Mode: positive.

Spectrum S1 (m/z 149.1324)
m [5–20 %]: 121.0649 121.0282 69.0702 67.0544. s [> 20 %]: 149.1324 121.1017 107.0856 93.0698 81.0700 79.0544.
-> The ion is C11H17+. (p = 1.00). Eluted at 264 s.
Peak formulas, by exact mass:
  149.1324: C11H17+ (precursor)
  121.1017: C9H13+ (C2H4 lost)
  107.0856: C8H11+ (C3H6 lost)
  93.0698: C7H9+ (C4H8 lost)
  81.0700: C6H9+ (C5H8 lost)
  79.0544: C6H7+ (C5H10 lost)
  69.0702: C5H9+ (C6H8 lost)
  67.0544: C5H7+ (C6H10 lost)

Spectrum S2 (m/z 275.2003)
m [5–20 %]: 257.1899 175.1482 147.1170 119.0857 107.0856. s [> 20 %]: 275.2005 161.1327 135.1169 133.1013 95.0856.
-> The ion is best explained as C18H27O2+. Eluted at 307 s.
Peak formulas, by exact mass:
  275.2005: C18H27O2+ (precursor)
  257.1899: C18H25O+ (H2O lost)
  175.1482: C13H19+
  161.1327: C12H17+
  147.1170: C11H15+
  135.1169: C10H15+
  133.1013: C10H13+
  119.0857: C9H11+
  107.0856: C8H11+
  95.0856: C7H11+

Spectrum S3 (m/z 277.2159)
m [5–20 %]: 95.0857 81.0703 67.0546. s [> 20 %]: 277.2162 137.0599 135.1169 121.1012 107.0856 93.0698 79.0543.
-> The ion is C18H29O2+. Likely class: Fatty Acyls. (p = 1.00). Eluted at 302 s.
Peak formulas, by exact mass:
  277.2162: C18H29O2+ (precursor)
  137.0599: C8H9O2+
  135.1169: C10H15+
  121.1012: C9H13+
  107.0856: C8H11+
  95.0857: C7H11+
  93.0698: C7H9+
  81.0703: C6H9+
  79.0543: C6H7+
  67.0546: C5H7+

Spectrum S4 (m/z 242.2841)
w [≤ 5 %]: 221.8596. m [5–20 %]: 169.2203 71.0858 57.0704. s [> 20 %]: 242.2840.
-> The ion is C16H36N+. Likely class: Organonitrogen compounds. (p = 1.00). Eluted at 328 s.
Peak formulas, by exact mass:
  242.2840: C16H36N+ (precursor)
  71.0858: C5H11+
  57.0704: C4H9+

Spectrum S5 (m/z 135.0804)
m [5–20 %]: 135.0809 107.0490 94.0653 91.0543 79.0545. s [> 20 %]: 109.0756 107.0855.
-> The ion is C9H11O+. (p = 1.00). Eluted at 335 s.
Peak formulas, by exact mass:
  135.0809: C9H11O+ (precursor)
  107.0855: C8H11+ (CO lost)
  107.0490: C7H7O+ (C2H4 lost)
  91.0543: C7H7+ (C2H4O lost)
  79.0545: C6H7+ (C3H4O lost)

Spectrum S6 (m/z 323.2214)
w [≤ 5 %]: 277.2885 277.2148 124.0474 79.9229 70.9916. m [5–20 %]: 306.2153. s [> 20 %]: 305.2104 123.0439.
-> C19H31O4+; most likely C19H30O4 as [M+H]+. No structure assigned. (p = 0.95). Eluted at 342 s.
Ranked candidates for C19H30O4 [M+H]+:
  O=C(O)CCCCCCCCCCCCc1cc(O)cc(O)c1 (in silico), p=17%
  something else, p=83%
Peak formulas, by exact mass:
  305.2104: C19H29O3+ (H2O lost)
  123.0439: C7H7O2+

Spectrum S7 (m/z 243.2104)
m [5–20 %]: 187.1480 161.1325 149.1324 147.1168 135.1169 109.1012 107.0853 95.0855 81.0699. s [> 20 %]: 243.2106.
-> The ion is C18H27+. (p = 1.00). Eluted at 344 s.
Peak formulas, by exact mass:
  243.2106: C18H27+ (precursor)
  187.1480: C14H19+ (C4H8 lost)
  161.1325: C12H17+ (C6H10 lost)
  149.1324: C11H17+ (C7H10 lost)
  147.1168: C11H15+ (C7H12 lost)
  135.1169: C10H15+
  109.1012: C8H13+
  107.0853: C8H11+
  95.0855: C7H11+
  81.0699: C6H9+

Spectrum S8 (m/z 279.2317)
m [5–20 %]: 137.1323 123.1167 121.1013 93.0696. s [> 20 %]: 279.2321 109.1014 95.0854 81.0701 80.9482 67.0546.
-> The ion is C18H31O2+. (p = 1.00). Eluted at 291 s.
Peak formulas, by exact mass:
  279.2321: C18H31O2+ (precursor)
  137.1323: C10H17+
  123.1167: C9H15+
  121.1013: C9H13+
  109.1014: C8H13+
  95.0854: C7H11+
  93.0696: C7H9+
  81.0701: C6H9+
  67.0546: C5H7+

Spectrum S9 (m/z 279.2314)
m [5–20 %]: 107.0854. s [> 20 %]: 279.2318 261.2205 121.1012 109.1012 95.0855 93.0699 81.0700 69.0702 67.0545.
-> The ion is C18H31O2+. (p = 1.00). Eluted at 262 s.
Peak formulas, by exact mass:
  279.2318: C18H31O2+ (precursor)
  261.2205: C18H29O+ (H2O lost)
  121.1012: C9H13+
  109.1012: C8H13+
  107.0854: C8H11+
  95.0855: C7H11+
  93.0699: C7H9+
  81.0700: C6H9+
  69.0702: C5H9+
  67.0545: C5H7+

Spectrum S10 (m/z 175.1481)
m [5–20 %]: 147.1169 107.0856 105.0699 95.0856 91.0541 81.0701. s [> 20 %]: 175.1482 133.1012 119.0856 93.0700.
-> The ion is C13H19+. (p = 1.00). Eluted at 307 s.
Peak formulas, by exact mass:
  175.1482: C13H19+ (precursor)
  147.1169: C11H15+ (C2H4 lost)
  133.1012: C10H13+ (C3H6 lost)
  119.0856: C9H11+ (C4H8 lost)
  107.0856: C8H11+ (C5H8 lost)
  105.0699: C8H9+ (C5H10 lost)
  95.0856: C7H11+ (C6H8 lost)
  93.0700: C7H9+ (C6H10 lost)
  91.0541: C7H7+ (C6H12 lost)
  81.0701: C6H9+ (C7H10 lost)

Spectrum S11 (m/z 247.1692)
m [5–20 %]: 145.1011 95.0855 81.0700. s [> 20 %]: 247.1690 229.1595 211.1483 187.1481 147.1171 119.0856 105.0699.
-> The ion is C16H23O2+. (p = 1.00). Eluted at 305 s.
Peak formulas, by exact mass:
  247.1690: C16H23O2+ (precursor)
  229.1595: C16H21O+ (H2O lost)
  211.1483: C16H19+ (2 H2O lost)
  187.1481: C14H19+ (C2H4O2 lost)
  147.1171: C11H15+
  145.1011: C11H13+
  119.0856: C9H11+
  105.0699: C8H9+
  95.0855: C7H11+
  81.0700: C6H9+

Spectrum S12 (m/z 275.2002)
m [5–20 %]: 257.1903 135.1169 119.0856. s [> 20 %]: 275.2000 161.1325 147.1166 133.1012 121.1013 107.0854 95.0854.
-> The ion is C18H27O2+. (p = 1.00). Eluted at 345 s.
Peak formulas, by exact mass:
  275.2000: C18H27O2+ (precursor)
  257.1903: C18H25O+ (H2O lost)
  161.1325: C12H17+
  147.1166: C11H15+
  135.1169: C10H15+
  133.1012: C10H13+
  121.1013: C9H13+
  119.0856: C9H11+
  107.0854: C8H11+
  95.0854: C7H11+

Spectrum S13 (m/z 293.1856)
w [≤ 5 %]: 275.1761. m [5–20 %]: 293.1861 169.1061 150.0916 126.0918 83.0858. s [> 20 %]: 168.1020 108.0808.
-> The ion is C16H25N2O3+. (p = 0.98). Eluted at 293 s.
Peak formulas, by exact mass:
  293.1861: C16H25N2O3+ (precursor)
  168.1020: C9H14NO2+
  150.0916: C9H12NO+
  126.0918: C7H12NO+
  108.0808: C7H10N+
  83.0858: C6H11+

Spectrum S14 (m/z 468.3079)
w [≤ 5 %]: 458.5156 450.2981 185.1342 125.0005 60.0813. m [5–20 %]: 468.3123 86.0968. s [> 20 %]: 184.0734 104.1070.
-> LPC 14:0, C22H46NO7P, [M+H]+; lysophosphatidylcholine by its class-specific fragments. Eluted at 339 s.
Peak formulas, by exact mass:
  468.3123: C22H47NO7P+ (precursor)
  450.2981: C22H45NO6P+ (H2O lost)
  184.0734: C5H15NO4P+
  104.1070: C5H14NO+
  86.0968: C5H12N+
  60.0813: C3H10N+

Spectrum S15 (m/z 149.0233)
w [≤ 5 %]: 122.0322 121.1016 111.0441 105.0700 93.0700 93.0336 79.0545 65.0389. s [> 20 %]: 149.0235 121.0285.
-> The ion is C8H5O3+. (p = 1.00). Eluted at 298 s.
Peak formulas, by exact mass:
  149.0235: C8H5O3+ (precursor)
  121.0285: C7H5O2+ (CO lost)
  93.0336: C6H5O+ (C2O2 lost)
  65.0389: C5H5+ (C3O3 lost)

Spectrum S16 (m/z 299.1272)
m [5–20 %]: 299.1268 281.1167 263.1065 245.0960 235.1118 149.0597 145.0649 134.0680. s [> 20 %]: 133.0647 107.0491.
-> [M+H]+ of Enterolactone (C18H18O4); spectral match. O=C1OCC(Cc2cccc(O)c2)C1Cc1cccc(O)c1. Eluted at 254 s.
Peak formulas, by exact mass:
  299.1268: C18H19O4+ (precursor)
  281.1167: C18H17O3+ (H2O lost)
  263.1065: C18H15O2+ (2 H2O lost)
  245.0960: C18H13O+ (3 H2O lost)
  235.1118: C17H15O+ (CH2O2 + H2O lost)
  149.0597: C9H9O2+
  145.0649: C10H9O+
  133.0647: C9H9O+
  107.0491: C7H7O+

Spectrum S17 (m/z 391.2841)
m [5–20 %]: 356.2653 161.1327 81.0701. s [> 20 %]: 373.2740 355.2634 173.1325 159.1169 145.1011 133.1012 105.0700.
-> C24H39O4+; most likely C24H38O4 as [M+H]+. No structure assigned. (p = 0.81). Eluted at 314 s.
Ranked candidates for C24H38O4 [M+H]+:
  CC(CCC(=O)O)C1CCC2C3CC(=O)C4CC(O)CCC4(C)C3CCC12C, p=9%
  3beta,7beta-Dihydroxychol-5-en-24-oic Acid, CC(CCC(=O)O)C1CCC2C3C(O)C=C4CC(O)CCC4(C)C3CCC12C, p=5%
  something else, p=86%
Peak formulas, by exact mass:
  373.2740: C24H37O3+ (H2O lost)
  355.2634: C24H35O2+ (2 H2O lost)
  173.1325: C13H17+
  161.1327: C12H17+
  159.1169: C12H15+
  145.1011: C11H13+
  133.1012: C10H13+
  105.0700: C8H9+
  81.0701: C6H9+

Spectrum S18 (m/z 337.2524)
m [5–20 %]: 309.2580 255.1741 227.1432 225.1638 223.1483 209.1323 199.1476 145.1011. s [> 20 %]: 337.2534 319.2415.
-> The ion is C24H33O+. (p = 0.90). Eluted at 326 s.
Peak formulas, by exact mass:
  337.2534: C24H33O+ (precursor)
  319.2415: C24H31+ (H2O lost)
  309.2580: C23H33+ (CO lost)
  255.1741: C18H23O+ (C6H10 lost)
  227.1432: C16H19O+
  225.1638: C17H21+
  223.1483: C17H19+
  209.1323: C16H17+
  199.1476: C15H19+
  145.1011: C11H13+

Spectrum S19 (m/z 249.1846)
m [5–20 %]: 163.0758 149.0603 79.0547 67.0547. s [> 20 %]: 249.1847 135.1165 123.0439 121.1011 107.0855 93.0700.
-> The ion is C16H25O2+. (p = 1.00). Eluted at 267 s.
Peak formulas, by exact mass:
  249.1847: C16H25O2+ (precursor)
  163.0758: C10H11O2+ (C6H14 lost)
  149.0603: C9H9O2+
  135.1165: C10H15+
  123.0439: C7H7O2+
  121.1011: C9H13+
  107.0855: C8H11+
  93.0700: C7H9+
  79.0547: C6H7+
  67.0547: C5H7+

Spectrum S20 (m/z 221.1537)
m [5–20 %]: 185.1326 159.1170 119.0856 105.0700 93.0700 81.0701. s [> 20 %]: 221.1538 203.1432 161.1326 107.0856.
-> The ion is C14H21O2+. (p = 1.00). Eluted at 307 s.
Peak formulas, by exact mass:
  221.1538: C14H21O2+ (precursor)
  203.1432: C14H19O+ (H2O lost)
  185.1326: C14H17+ (2 H2O lost)
  161.1326: C12H17+ (C2H4O2 lost)
  159.1170: C12H15+ (C2H6O2 lost)
  119.0856: C9H11+
  107.0856: C8H11+
  105.0700: C8H9+
  93.0700: C7H9+
  81.0701: C6H9+

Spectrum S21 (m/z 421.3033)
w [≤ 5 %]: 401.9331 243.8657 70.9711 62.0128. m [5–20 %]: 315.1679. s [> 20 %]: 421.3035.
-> Unassigned. Eluted at 275 s.

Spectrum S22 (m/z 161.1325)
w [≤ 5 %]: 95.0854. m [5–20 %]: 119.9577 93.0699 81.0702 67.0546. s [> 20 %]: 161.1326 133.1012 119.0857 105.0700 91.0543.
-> The ion is C12H17+. (p = 0.99). Eluted at 306 s.
Peak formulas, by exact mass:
  161.1326: C12H17+ (precursor)
  133.1012: C10H13+ (C2H4 lost)
  119.0857: C9H11+ (C3H6 lost)
  105.0700: C8H9+ (C4H8 lost)
  95.0854: C7H11+ (C5H6 lost)
  93.0699: C7H9+ (C5H8 lost)
  91.0543: C7H7+ (C5H10 lost)
  81.0702: C6H9+ (C6H8 lost)
  67.0546: C5H7+ (C7H10 lost)

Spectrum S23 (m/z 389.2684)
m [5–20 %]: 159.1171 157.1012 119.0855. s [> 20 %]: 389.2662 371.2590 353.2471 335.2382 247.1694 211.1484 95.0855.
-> The ion is C24H37O4+. (p = 1.00). Eluted at 257 s.
Peak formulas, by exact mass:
  389.2662: C24H37O4+ (precursor)
  371.2590: C24H35O3+ (H2O lost)
  353.2471: C24H33O2+ (2 H2O lost)
  335.2382: C24H31O+ (3 H2O lost)
  247.1694: C16H23O2+
  211.1484: C16H19+
  159.1171: C12H15+
  157.1012: C12H13+
  119.0855: C9H11+
  95.0855: C7H11+

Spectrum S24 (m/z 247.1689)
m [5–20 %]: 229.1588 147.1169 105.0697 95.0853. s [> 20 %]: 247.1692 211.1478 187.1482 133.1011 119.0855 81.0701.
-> The ion is C16H23O2+. (p = 1.00). Eluted at 345 s.
Peak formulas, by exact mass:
  247.1692: C16H23O2+ (precursor)
  229.1588: C16H21O+ (H2O lost)
  211.1478: C16H19+ (2 H2O lost)
  187.1482: C14H19+ (C2H4O2 lost)
  147.1169: C11H15+
  133.1011: C10H13+
  119.0855: C9H11+
  105.0697: C8H9+
  95.0853: C7H11+
  81.0701: C6H9+

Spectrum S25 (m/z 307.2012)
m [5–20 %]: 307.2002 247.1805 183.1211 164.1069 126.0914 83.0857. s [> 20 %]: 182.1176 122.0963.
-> Ion formula probably C17H27N2O3+. (p = 0.51). Eluted at 246 s.
Peak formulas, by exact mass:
  307.2002: C17H27N2O3+ (precursor)
  247.1805: C15H23N2O+ (C2H4O2 lost)
  182.1176: C10H16NO2+
  164.1069: C10H14NO+
  126.0914: C7H12NO+
  122.0963: C8H12N+
  83.0857: C6H11+

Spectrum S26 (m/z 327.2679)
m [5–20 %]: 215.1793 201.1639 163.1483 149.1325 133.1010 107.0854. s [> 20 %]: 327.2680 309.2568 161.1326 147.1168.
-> The ion is C23H35O+. Likely class: Steroids and steroid derivatives. (p = 1.00). Eluted at 313 s.
Ranked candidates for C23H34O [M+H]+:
  C=C1C=CCC23CCC4C(CCC5CC(O)CCC54C)C2CCC13, p=7%
  C#CC(C)C1CCC2C3CC=C4CC(O)CCC4(C)C3CCC12C, p=6%
  CC1CC(O)CC2CCC3=C4CCC5CCCCC5C4=CCC3C12, p=3%
  something else, p=84%
Peak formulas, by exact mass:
  327.2680: C23H35O+ (precursor)
  309.2568: C23H33+ (H2O lost)
  215.1793: C16H23+
  201.1639: C15H21+
  163.1483: C12H19+
  161.1326: C12H17+
  149.1325: C11H17+
  147.1168: C11H15+
  133.1010: C10H13+
  107.0854: C8H11+

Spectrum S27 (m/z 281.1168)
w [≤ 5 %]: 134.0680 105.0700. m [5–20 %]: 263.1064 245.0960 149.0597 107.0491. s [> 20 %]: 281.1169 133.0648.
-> The ion is C18H17O3+. (p = 0.98). Eluted at 255 s.
Ranked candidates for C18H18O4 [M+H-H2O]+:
  Enterolactone, O=C1OCC(Cc2cccc(O)c2)C1Cc1cccc(O)c1, p=30%
  something else, p=70%
Peak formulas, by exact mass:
  281.1169: C18H17O3+ (precursor)
  263.1064: C18H15O2+ (H2O lost)
  245.0960: C18H13O+ (2 H2O lost)
  149.0597: C9H9O2+
  133.0648: C9H9O+
  107.0491: C7H7O+

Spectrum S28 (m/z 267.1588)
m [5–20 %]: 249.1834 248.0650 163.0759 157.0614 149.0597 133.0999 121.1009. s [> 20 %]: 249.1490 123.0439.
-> The ion is C15H23O4+. (p = 1.00). Eluted at 266 s.
Peak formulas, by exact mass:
  249.1490: C15H21O3+ (H2O lost)
  163.0759: C10H11O2+
  149.0597: C9H9O2+
  123.0439: C7H7O2+
  121.1009: C9H13+

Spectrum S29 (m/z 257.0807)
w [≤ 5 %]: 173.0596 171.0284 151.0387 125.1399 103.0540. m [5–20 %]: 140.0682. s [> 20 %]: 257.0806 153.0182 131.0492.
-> Neutral formula C15H12O4 ([M+H]+); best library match Pinocembrin, SMILES O=C1CC(c2ccccc2)Oc2cc(O)cc(O)c21. Eluted at 303 s.
Peak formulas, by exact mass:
  257.0806: C15H13O4+ (precursor)
  173.0596: C11H9O2+ (C4H4O2 lost)
  153.0182: C7H5O4+
  151.0387: C8H7O3+
  131.0492: C9H7O+
  103.0540: C8H7+

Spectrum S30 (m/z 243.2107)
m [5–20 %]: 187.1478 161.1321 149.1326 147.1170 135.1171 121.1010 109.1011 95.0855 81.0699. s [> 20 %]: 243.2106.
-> The ion is C18H27+. (p = 1.00). Eluted at 308 s.
Peak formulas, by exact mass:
  243.2106: C18H27+ (precursor)
  187.1478: C14H19+ (C4H8 lost)
  161.1321: C12H17+ (C6H10 lost)
  149.1326: C11H17+ (C7H10 lost)
  147.1170: C11H15+ (C7H12 lost)
  135.1171: C10H15+
  121.1010: C9H13+
  109.1011: C8H13+
  95.0855: C7H11+
  81.0699: C6H9+

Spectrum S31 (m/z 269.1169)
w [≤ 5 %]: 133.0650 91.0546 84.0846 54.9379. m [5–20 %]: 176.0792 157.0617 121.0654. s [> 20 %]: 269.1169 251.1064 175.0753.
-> The ion is C17H17O3+. (p = 1.00). Eluted at 247 s.
Peak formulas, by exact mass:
  269.1169: C17H17O3+ (precursor)
  251.1064: C17H15O2+ (H2O lost)
  175.0753: C11H11O2+ (C6H6O lost)
  133.0650: C9H9O+
  121.0654: C8H9O+
  91.0546: C7H7+

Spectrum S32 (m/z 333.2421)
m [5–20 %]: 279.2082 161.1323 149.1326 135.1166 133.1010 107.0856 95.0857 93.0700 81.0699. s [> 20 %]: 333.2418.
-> C21H33O3+; most likely C21H32O3 as [M+H]+. No structure assigned. (p = 0.91). Eluted at 255 s.
Ranked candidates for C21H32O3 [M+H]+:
  CC12CCC3C(CCC4CC(O)CCC43C)C1CC=C2C(=O)CO (in silico), p=10%
  Alfaxalone, CC(=O)C1CCC2C3CCC4CC(O)CCC4(C)C3C(=O)CC12C, p=7%
  CC(=O)C1=CC(O)C2C3CCC4CC(O)CCC4(C)C3CCC12C, p=6%
  CC(=O)C1CC2C3CCC4CC(O)CCC4(C)C3CCC2(C)C1=O, p=4%
  CC(=O)C12OC1CC1C3CCC4CC(O)CCC4(C)C3CCC12C, p=3%
  something else, p=70%
Peak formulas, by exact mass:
  333.2418: C21H33O3+ (precursor)
  161.1323: C12H17+
  149.1326: C11H17+
  135.1166: C10H15+
  133.1010: C10H13+
  107.0856: C8H11+
  95.0857: C7H11+
  93.0700: C7H9+
  81.0699: C6H9+

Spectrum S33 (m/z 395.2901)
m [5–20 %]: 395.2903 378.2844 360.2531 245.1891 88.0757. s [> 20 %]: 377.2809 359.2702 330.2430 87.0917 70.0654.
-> C22H39N2O4+; most likely C22H38N2O4 as [M+H]+. No structure assigned. (p = 0.82). Eluted at 270 s.
Peak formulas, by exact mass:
  395.2903: C22H39N2O4+ (precursor)
  377.2809: C22H37N2O3+ (H2O lost)
  360.2531: C22H34NO3+ (H2O + NH3 lost)
  359.2702: C22H35N2O2+ (2 H2O lost)
  330.2430: C21H32NO2+ (CH7NO2 lost)
  245.1891: C17H25O+
  88.0757: C4H10NO+
  87.0917: C4H11N2+
  70.0654: C4H8N+

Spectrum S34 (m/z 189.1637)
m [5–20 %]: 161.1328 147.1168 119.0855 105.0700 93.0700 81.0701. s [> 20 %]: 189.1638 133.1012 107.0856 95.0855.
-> The ion is C14H21+. (p = 1.00). Eluted at 308 s.
Peak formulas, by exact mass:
  189.1638: C14H21+ (precursor)
  161.1328: C12H17+ (C2H4 lost)
  147.1168: C11H15+ (C3H6 lost)
  133.1012: C10H13+ (C4H8 lost)
  119.0855: C9H11+ (C5H10 lost)
  107.0856: C8H11+ (C6H10 lost)
  105.0700: C8H9+ (C6H12 lost)
  95.0855: C7H11+ (C7H10 lost)
  93.0700: C7H9+ (C7H12 lost)
  81.0701: C6H9+

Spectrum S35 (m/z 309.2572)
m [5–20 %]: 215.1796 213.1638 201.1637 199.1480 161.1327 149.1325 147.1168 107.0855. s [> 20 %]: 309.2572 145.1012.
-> The ion is C23H33+. Possibly formed in the source. (p = 0.95). Eluted at 325 s.
Peak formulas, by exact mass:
  309.2572: C23H33+ (precursor)
  215.1796: C16H23+ (C7H10 lost)
  213.1638: C16H21+ (C7H12 lost)
  201.1637: C15H21+
  199.1480: C15H19+
  161.1327: C12H17+
  149.1325: C11H17+
  147.1168: C11H15+
  145.1012: C11H13+
  107.0855: C8H11+

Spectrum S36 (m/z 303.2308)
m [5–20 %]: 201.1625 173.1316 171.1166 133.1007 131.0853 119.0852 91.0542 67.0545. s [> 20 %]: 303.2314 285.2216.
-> The ion is C20H31O2+. (p = 0.94). Eluted at 276 s.
Ranked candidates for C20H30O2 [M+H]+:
  Mibolerone, CC1CC2=CC(=O)CCC2C2CCC3(C)C(CCC3(C)O)C12, p=12%
  something else, p=88%
Peak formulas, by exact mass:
  303.2314: C20H31O2+ (precursor)
  285.2216: C20H29O+ (H2O lost)
  173.1316: C13H17+
  171.1166: C13H15+
  133.1007: C10H13+
  131.0853: C10H11+
  119.0852: C9H11+
  91.0542: C7H7+
  67.0545: C5H7+

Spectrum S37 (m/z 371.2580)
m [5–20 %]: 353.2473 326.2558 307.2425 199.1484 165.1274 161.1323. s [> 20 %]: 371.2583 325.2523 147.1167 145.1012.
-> The ion is C24H35O3+. (p = 1.00). Eluted at 331 s.
Peak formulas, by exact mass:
  371.2583: C24H35O3+ (precursor)
  353.2473: C24H33O2+ (H2O lost)
  325.2523: C23H33O+ (CH2O2 lost)
  307.2425: C23H31+ (CH2O2 + H2O lost)
  199.1484: C15H19+
  165.1274: C11H17O+
  161.1323: C12H17+
  147.1167: C11H15+
  145.1012: C11H13+

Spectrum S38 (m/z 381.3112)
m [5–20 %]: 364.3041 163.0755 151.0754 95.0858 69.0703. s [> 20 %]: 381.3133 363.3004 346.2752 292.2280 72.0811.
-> C22H41N2O3+; most likely C22H40N2O3 as [M+H]+. No structure assigned. (p = 0.93). Eluted at 293 s.
Peak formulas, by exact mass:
  381.3133: C22H41N2O3+ (precursor)
  363.3004: C22H39N2O2+ (H2O lost)
  346.2752: C22H36NO2+ (H2O + NH3 lost)
  292.2280: C18H30NO2+ (C4H11NO lost)
  163.0755: C10H11O2+
  151.0754: C9H11O2+
  95.0858: C7H11+
  72.0811: C4H10N+
  69.0703: C5H9+

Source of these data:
Organism or sample type: Rattus
Mass spectrometer: Q Exactive
Preparation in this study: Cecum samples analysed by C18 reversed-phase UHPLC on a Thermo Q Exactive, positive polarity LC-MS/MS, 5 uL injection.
Material: cecum
Method: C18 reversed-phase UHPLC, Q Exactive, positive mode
Title: SEED - Rat Cecum
